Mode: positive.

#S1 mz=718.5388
Low abundance (<15%) | 95.086 [C7H11+], 109.102, 184.073, 239.237 [C16H31O+], 265.253 [C18H33O+], 308.295 [C20H38NO+], 575.505 [C37H67O4+ loss of C2H10NO4P], 576.506, 579.528
Less abundant (15-50%) | 578.522
Abundant (>50%) | 577.520 [C37H69O4+ loss of C2H8NO4P]
Result: Ion formula C39H77NO8P+; adduct and structure open. Class: Glycerophospholipids. Confidence 1.00. Retention 428 s.

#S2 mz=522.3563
Low abundance (<15%) | 86.099, 125.001 [C2H6O4P+], 173.022 [C3H10O6P+], 258.109, 265.254, 340.285 [C20H38NO3+ loss of C6H15O4P], 505.369, 522.358 [C26H53NO7P+ (precursor)]
Less abundant (15-50%) | 104.108 [C5H14NO+], 339.292 [C21H39O3+ loss of C5H14NO4P]
Abundant (>50%) | 184.074 [C5H15NO4P+]
Result: [M+H]+ of LPC 18:1, C26H52NO7P (rule-based lipid annotation). Retention 311 s.

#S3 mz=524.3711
Low abundance (<15%) | 86.097 [C5H12N+], 125.000 [C2H6O4P+], 185.077, 341.305 [C21H41O3+ loss of C5H14NO4P], 506.361 [C26H53NO6P+ loss of H2O]
Less abundant (15-50%) | 104.108 [C5H14NO+], 524.371 [C26H55NO7P+ (precursor)]
Abundant (>50%) | 184.074 [C5H15NO4P+]
Result: [M+H]+ of LPC 18:0, C26H54NO7P (rule-based lipid annotation). Retention 330 s.

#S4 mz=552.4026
Low abundance (<15%) | 86.096 [C5H12N+], 124.999, 185.078, 258.111 [C8H21NO6P+], 369.337 [C23H45O3+ loss of C5H14NO4P], 534.390
Less abundant (15-50%) | 104.107 [C5H14NO+], 552.401 [C28H59NO7P+ (precursor)]
Abundant (>50%) | 184.073 [C5H15NO4P+]
Result: Lipid: LPC 20:0 (C28H58NO7P, [M+H]+). Branching and the place of the chain on the backbone are not determined. Retention 338 s.

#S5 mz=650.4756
Low abundance (<15%) | 71.085, 95.085, 97.104, 123.117 [C9H15+], 137.069, 137.134, 211.208, 268.264 [C17H34NO+], 285.242, 299.261, 511.464, 647.538, 648.540
Less abundant (15-50%) | 510.461
Abundant (>50%) | 509.457 [C32H61O4+ loss of C2H8NO4P]
Result: Lipid: PE 29:0 (C34H68NO8P, [M+H]+). Only the total of carbons and double bonds is known. Retention 548 s.

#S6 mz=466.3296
Low abundance (<15%) | 62.062, 69.071 [C5H9+], 71.086, 75.045, 81.071 [C6H9+], 85.103, 95.086 [C7H11+], 109.102 [C8H13+], 116.997, 121.102 [C9H13+], 123.118 [C9H15+], 124.016 [C2H7NO3P+], 125.134, 135.117 [C10H15+], 174.025, 289.290 [C21H37+ loss of C2H12NO6P], 296.295, 307.301 [C21H39O+ loss of C2H10NO5P], 325.308, 328.295, 424.290
Less abundant (15-50%) | 83.086 [C6H11+], 97.102 [C7H13+], 111.118 [C8H15+], 142.027 [C2H9NO4P+], 155.011 [C3H8O5P+], 327.290 [C20H39O3+ loss of C3H10NO3P], 423.289 [C21H44O6P+ loss of C2H5N]
Abundant (>50%) | 98.985 [H4O4P+], 173.021 [C3H10O6P+]
Result: Ion formula C23H49NO6P+; adduct and structure open. Confidence 1.00. Retention 314 s.

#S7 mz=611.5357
Low abundance (<15%) | 70.067, 83.086, 116.090, 133.097 [C5H13N2O2+], 159.078 [C6H11N2O3+], 237.222 [C16H29O+], 305.296, 333.289, 334.295, 353.287, 357.313 [C20H41N2O3+], 365.316 [C22H41N2O2+], 366.302 [C22H40NO3+], 370.309, 383.327 [C22H43N2O3+], 387.322 [C21H43N2O4+], 593.527 [C36H69N2O4+ loss of H2O]
Less abundant (15-50%) | 116.071 [C5H10NO2+], 351.301 [C21H39N2O2+], 352.287 [C21H38NO3+], 369.312 [C21H41N2O3+], 611.536 [C36H71N2O5+ (precursor)]
Abundant (>50%) | 115.087 [C5H11N2O+]
Result: Ion C36H71N2O5+, likely [M+H]+ of C36H70N2O5; structure open. Confidence 0.97. Retention 435 s.
Structure candidates for C36H70N2O5 [M+H]+, most likely first: CCCCCCCCCCCCCC(CC(=O)NC(CCCN)C(=O)O)OC(=O)CCCCCCCCCCCC(C)C (in silico) 8%; CCCCCCCCCCCCCCC(=O)OC(CCCCCCCCCCCCC)CC(=O)NC(CCCN)C(=O)O (in silico) 3%; CC(C)CCCCCCCCCCCC(=O)OC(CCCCCCCCCCC(C)C)CC(=O)NC(CCCN)C(=O)O (in silico) 3%; none of these 86%

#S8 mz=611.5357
Low abundance (<15%) | 70.066 [C4H8N+], 116.071 [C5H10NO2+], 116.090, 133.098 [C5H13N2O2+], 141.066, 159.077 [C6H11N2O3+], 237.222 [C16H29O+], 333.291 [C21H37N2O+], 353.290, 355.069, 357.312 [C20H41N2O3+], 365.319 [C22H41N2O2+], 370.311, 383.326 [C22H43N2O3+], 387.319, 593.527 [C36H69N2O4+ loss of H2O]
Less abundant (15-50%) | 351.300 [C21H39N2O2+], 352.289, 369.311 [C21H41N2O3+], 611.535 [C36H71N2O5+ (precursor)]
Abundant (>50%) | 115.087 [C5H11N2O+]
Result: Ion C36H71N2O5+, likely [M+H]+ of C36H70N2O5; structure open. Confidence 0.98. Retention 402 s.
Structure candidates for C36H70N2O5 [M+H]+, most likely first: CCCCCCCCCCCCCC(CC(=O)NC(CCCN)C(=O)O)OC(=O)CCCCCCCCCCCC(C)C (in silico) 8%; CCCCCCCCCCCCCCC(=O)OC(CCCCCCCCCCCCC)CC(=O)NC(CCCN)C(=O)O (in silico) 3%; CC(C)CCCCCCCCCCCC(=O)OC(CCCCCCCCCCC(C)C)CC(=O)NC(CCCN)C(=O)O (in silico) 3%; none of these 86%

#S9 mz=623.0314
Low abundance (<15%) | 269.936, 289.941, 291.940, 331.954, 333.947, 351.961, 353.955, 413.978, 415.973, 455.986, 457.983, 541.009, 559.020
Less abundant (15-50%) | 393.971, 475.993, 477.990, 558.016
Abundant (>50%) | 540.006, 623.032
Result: No confident match or formula. Retention 315 s.

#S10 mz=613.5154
Low abundance (<15%) | 116.092, 121.100, 133.097 [C5H13N2O2+], 135.116, 139.113, 159.077 [C6H11N2O3+], 223.204, 237.215, 291.278, 319.272, 320.272, 333.289, 334.166, 339.277, 352.287 [C21H38NO3+], 353.286, 356.298, 373.303, 383.324, 387.323 [C21H43N2O4+], 557.163
Less abundant (15-50%) | 116.070 [C5H10NO2+], 337.287 [C20H37N2O2+], 338.273, 351.300, 355.298 [C20H39N2O3+], 369.313 [C21H41N2O3+], 613.510 [C35H69N2O6+ (precursor)]
Abundant (>50%) | 115.087 [C5H11N2O+]
Result: Ion C35H69N2O6+, likely [M+H]+ of C35H68N2O6; structure open. Confidence 0.96. Retention 366 s.
Structure candidates for C35H68N2O6 [M+H]+, most likely first: CC(C)CCCCCCCCCC(O)CC(=O)OC(CCCCCCCCCC(C)C)CC(=O)NC(CCCN)C(=O)O (in silico) 14%; none of these 86%

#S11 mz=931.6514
Low abundance (<15%) | 155.010, 173.021 [C3H10O6P+], 424.290, 449.323, 468.329 [C33H42NO+]
Less abundant (15-50%) | 423.287, 448.320 [C23H47NO5P+], 467.333
Abundant (>50%) | 466.329 [C23H49NO6P+]
Result: Ion formula C46H97N2O12P2+; adduct and structure open. Class: Glycerophospholipids. Confidence 0.98. Retention 314 s.

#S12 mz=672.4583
Low abundance (<15%) | 111.118 [C8H15+], 145.999, 211.209, 226.954, 387.192 [C17H33NaO6P+], 401.207 [C18H35NaO6P+], 405.199, 427.291, 511.468, 533.445, 630.417, 631.421, 669.517
Less abundant (15-50%) | 120.966, 510.461, 532.441, 629.418 [C32H63NaO8P+ loss of C2H5N], 672.458 [C34H68NNaO8P+ (precursor)]
Abundant (>50%) | 164.009 [C2H8NNaO4P+], 509.457, 531.439 [C32H60NaO4+ loss of C2H8NO4P]
Result: Ion C34H68NNaO8P+, likely [M+Na]+ of C34H68NO8P; structure open. Confidence 0.99. Retention 553 s.

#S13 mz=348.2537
Low abundance (<15%) | 103.053, 121.084, 131.051, 149.061 [C9H9O2+ loss of C12H25NO]
Less abundant (15-50%) | 166.086
Abundant (>50%) | 120.081 [C8H10N+]
Result: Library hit: N-Dodecanoylphenylalanine; C21H33NO3; [M+H]+; C(CCCCCCCC)CCC(=O)NC(Cc1ccccc1)C(=O)O. Branching and double-bond position are not determined by this spectrum. Retention 327 s.

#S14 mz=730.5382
Low abundance (<15%) | 95.088, 97.100, 109.102, 120.964, 121.100, 135.117 [C10H15+], 164.008, 184.074 [C5H15NO4P+], 251.236, 265.253 [C18H33O+], 294.276, 321.281, 563.501, 564.498, 586.500, 591.528, 684.469, 727.513
Less abundant (15-50%) | 590.523
Abundant (>50%) | 589.521 [C38H69O4+ loss of C2H8NO4P]
Result: Ion formula C40H77NO8P+; adduct and structure open. Class: Glycerophospholipids. Confidence 0.99. Retention 376 s.

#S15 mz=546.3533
Low abundance (<15%) | 85.103, 86.098 [C5H12N+], 89.061, 121.065, 133.086, 165.091, 177.113, 209.119, 247.205, 248.211, 291.233, 342.306, 443.250, 489.288
Less abundant (15-50%) | 104.107 [C5H14NO+], 146.981 [C2H5NaO4P+], 341.307 [C21H41O3+], 488.280, 546.353 [C26H54NNaO7P+ (precursor)]
Abundant (>50%) | 487.280 [C23H45NaO7P+ loss of C3H9N]
Result: Tentative: LPC 18:0 (C26H54NO7P, [M+Na]+). Branching and the place of the chain on the backbone are not determined. Retention 331 s.

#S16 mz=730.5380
Low abundance (<15%) | 120.966, 121.103, 184.072, 265.255, 294.279 [C19H36NO+], 308.293, 577.516, 586.487 [C37H64NO4+ loss of C3H13O4P], 586.530, 587.492, 615.505, 684.462, 727.508, 728.522
Less abundant (15-50%) | 164.008, 563.498, 590.522, 591.531
Abundant (>50%) | 589.520 [C38H69O4+ loss of C2H8NO4P]
Result: Ion formula C40H77NO8P+; adduct and structure open. Confidence 0.99. Retention 423 s.

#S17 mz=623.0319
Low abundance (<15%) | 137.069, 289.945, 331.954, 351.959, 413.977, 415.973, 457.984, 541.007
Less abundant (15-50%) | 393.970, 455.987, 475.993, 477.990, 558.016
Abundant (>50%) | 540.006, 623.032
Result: Unassigned. Retention 391 s.

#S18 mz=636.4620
Low abundance (<15%) | 81.071, 97.101 [C7H13+], 109.103, 110.105, 115.087, 123.119, 137.132 [C10H17+], 151.150, 209.947, 211.202, 254.250, 285.238, 497.447, 633.423, 633.462, 634.463
Less abundant (15-50%) | 137.068, 496.444, 633.515, 634.518
Abundant (>50%) | 495.441 [C31H59O4+ loss of C2H8NO4P]
Result: Level 3: PE 28:0 | C33H66NO8P | [M+H]+. Sum composition; the individual chains are not resolved. Retention 436 s.

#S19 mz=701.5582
Low abundance (<15%) | 135.118, 239.237 [C16H31O+], 294.276, 325.275
Less abundant (15-50%) | 564.505
Abundant (>50%) | 184.074 [C5H15NO4P+], 563.503
Result: sphingomyelin; SM 34:2;O2; C39H77N2O6P; [M+H]+. Retention 375 s.

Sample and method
Species: Escherichia coli
Instrument: impact HD
Sample: strain: BL21; extract: methanol-water (4:1)
Project: Akkermansia muciniphila BGC cloned vector
